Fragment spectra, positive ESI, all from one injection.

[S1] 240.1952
strong (>30%): 240.1946 [C14H26NO2+ precursor] 194.1896 [C13H24N+]
medium (5-30%): 177.1631 [C13H21+] 212.2001 [C13H26NO+] 95.0849 [C7H11+] 195.1736 [C13H23O+] 121.1006 [C9H13+] 138.1272 [C9H16N+] 222.1841 [C14H24NO+] 152.1428 [C10H18N+] 135.1162 [C10H15+]
weak (<5%): 187.1475 [C14H19+] 81.0693 [C6H9+] 204.1739 [C14H22N+] 97.1006 [C7H13+] 109.1007 [C8H13+] 124.1115 [C8H14N+] 114.0907 [C6H12NO+] 83.0850 [C6H11+] 107.0849 [C8H11+] 111.1163 [C8H15+] 208.1319
Interpretation: The ion is C14H26NO2+. RT 8.6 min.

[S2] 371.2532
strong (>30%): 114.0908 [C6H12NO+] 208.1324 [C12H18NO2+] 353.2427 [C19H33N2O4+] 268.2622 [C17H34NO+]
medium (5-30%): 242.1738 [C13H24NO3+] 259.2008 [C13H27N2O3+] 146.1169 [C7H16NO2+] 311.1629 339.1582 353.1727 325.1781 353.2092 325.2146 241.1900 [C13H25N2O2+] 311.1991 297.1838 293.1521 129.0899 [C7H13O2+] 311.1265 269.1518 225.1589 [C12H21N2O2+] 279.1370
Interpretation: Tentative composition C19H35N2O5+. RT 8.7 min.

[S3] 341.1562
strong (>30%): 341.1562 [C15H26NaO7+ precursor]
medium (5-30%): 285.0938 [C11H18NaO7+]
weak (<5%): 239.0884 [C10H16NaO5+] 225.0727 [C9H14NaO5+] 267.1193 [C12H20NaO5+] 286.0972 114.0909
Interpretation: Ion C15H26NaO7+, likely [M+Na]+ of C15H26O7; structure open. RT 8.7 min.

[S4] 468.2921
strong (>30%): 468.2916 [C23H43NNaO7+ precursor]
medium (5-30%): 296.1460 [C13H23NNaO5+] 52.0325
weak (<5%): 297.1493
Interpretation: The ion is C23H43NNaO7+. RT 8.8 min.

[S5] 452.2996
strong (>30%): 153.0904 [C9H13O2+] 114.0908 [C6H12NO+] 244.1535 [C12H22NO4+]
medium (5-30%): 209.1528 [C13H21O2+]
weak (<5%): 226.1429 [C12H20NO3+]
Interpretation: Precursor ion composition C25H42NO6+; no structure assigned. RT 8.8 min.

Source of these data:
Source given for the study: environmental samples
Mass spectrometer: Q Exactive
Material: deep seawater dissolved organic matter
Setting: GOSHIP cruise, Pacific, deep water (>500 m)
Project: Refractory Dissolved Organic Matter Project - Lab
Keywords: dissolved organic matter
